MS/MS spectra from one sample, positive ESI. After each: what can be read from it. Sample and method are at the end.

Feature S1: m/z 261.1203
96.0426 [4] C5H6NO+, 98.0587 [23] C5H8NO+, 107.0478 [100] C7H7O+, 108.0514 [7], 113.0697 [12] C5H9N2O+, 119.0481 [10] C8H7O+, 136.0748 [67] C8H10NO+, 137.0779 [7], 154.0729 [22], 155.0806 [16] C7H11N2O2+, 261.1232 [9] C14H17N2O3+ precursor
Ion formula C14H17N2O3+; adduct and structure open. Observed at 2.4 min.

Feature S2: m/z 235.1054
103.0521 [3] C8H7+, 108.0432 [4] C6H6NO+, 120.0439 [5] C7H6NO+, 120.0792 [4], 122.0589 [3] C7H8NO+, 136.0385 [6] C7H6NO2+ (C5H9NO lost), 144.0791 [7] C10H10N+ (C2H5NO3 lost), 146.0587 [3] C9H8NO+ (C3H7NO2 lost), 148.0399 [3] C8H6NO2+ (C4H9NO lost), 158.0977 [4], 164.0331 [2] C8H6NO3+ (C4H9N lost), 166.0504 [3] C8H8NO3+ (C4H7N lost), 171.0926 [2] C11H11N2+ (CH2O2 + H2O lost), 172.0753 [21] C11H10NO+ (CH5NO2 lost), 176.0586 [2], 189.0651 [10] C10H9N2O2+ (C2H6O lost), 190.0751 [3], 199.0880 [4], 200.0715 [21] C12H10NO2+ (H2O + NH3 lost), 201.0741 [4], 217.0974 [4] C12H13N2O2+ (H2O lost), 235.1078 [100] C12H15N2O3+ precursor
Ion C12H15N2O3+, likely [M+H]+ of C12H14N2O3; structure open. Observed at 3.2 min.

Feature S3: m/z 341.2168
110.0695 [30] C5H8N3+, 116.0695 [100] C5H10NO2+, 120.0788 [35], 129.1013 [44] C6H13N2O+, 169.1323 [44] C9H17N2O+, 180.0777 [28], 183.1492 [19] C10H19N2O+, 197.1287 [28] C10H17N2O2+, 201.1234 [49] C9H17N2O3+, 211.1444 [16] C11H19N2O2+, 226.1189 [32], 226.1550 [21] C11H20N3O2+, 227.1406 [17], 229.1189 [20], 235.1591 [17], 244.1656 [34] C11H22N3O3+ (C5H7NO lost), 247.1264 [19], 285.1761 [29] C14H25N2O4+ (C2H4N2 lost), 309.1697 [26], 339.1201 [19], 339.1663 [23], 341.2187 [73] C16H29N4O4+ precursor
Ion C16H29N4O4+, likely [M+H]+ of C16H28N4O4; structure open. Observed at 3.7 min.
Ranked candidates for C16H28N4O4 [M+H]+: Pro-Lys-Pro, NCCCCC(NC(=O)C1CCCN1)C(=O)N1CCCC1C(=O)O: 0.44; prolylprolyllysine, NCCCCC(NC(=O)C1CCCN1C(=O)C1CCCN1)C(=O)O: 0.05; none of these: 0.51

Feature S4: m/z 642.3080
102.0536 [12] C4H8NO2+, 110.0699 [9] C5H8N3+, 116.0696 [8] C5H10NO2+, 183.1488 [16] C10H19N2O+, 184.1069 [8] C8H14N3O2+, 209.0917 [7] C10H13N2O3+, 211.1439 [22] C11H19N2O2+, 212.1026 [80] C9H14N3O3+, 213.0860 [9], 213.1076 [10], 226.1182 [20] C10H16N3O3+, 229.1184 [7], 230.1145 [14], 244.1292 [14], 310.1390 [10], 327.1661 [100], 328.1696 [21], 331.1611 [39], 332.1614 [9], 344.1808 [8], 640.3623 [19], 642.3065 [7] C27H44N7O11+ precursor
Ion C27H44N7O11+, likely [M+H]+ of C27H43N7O11; structure open. Observed at 4.1 min.

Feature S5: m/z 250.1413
103.0535 [54] C8H7+, 105.0689 [44] C8H9+, 107.0476 [100] C7H7O+, 115.0536 [29] C9H7+, 118.0624 [32], 119.0843 [24] C9H11+, 123.0046 [27], 131.0480 [51] C9H7O+, 132.0439 [26] C8H6NO+, 133.0643 [90] C9H9O+, 147.0395 [25], 148.0747 [85] C9H10NO+, 149.0580 [94] C9H9O2+, 150.0517 [36], 156.0777 [30], 158.0758 [25], 159.0683 [26], 162.0537 [37] C9H8NO2+ (C5H12O lost), 172.0749 [36] C11H10NO+ (C3H10O2 lost), 173.0630 [27], 190.0862 [28] C11H12NO2+ (C3H8O lost), 232.1330 [62] C14H18NO2+ (H2O lost)
Ion formula C14H20NO3+; adduct and structure open. Observed at 5.8 min.

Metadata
Organism or sample type: Photorhabdus or Xenorhabdus
MS platform: impact
Preparation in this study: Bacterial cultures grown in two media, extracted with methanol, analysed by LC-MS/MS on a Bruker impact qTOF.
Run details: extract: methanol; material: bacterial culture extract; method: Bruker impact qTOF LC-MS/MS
Project: PhotoXeno Thai screen
MassIVE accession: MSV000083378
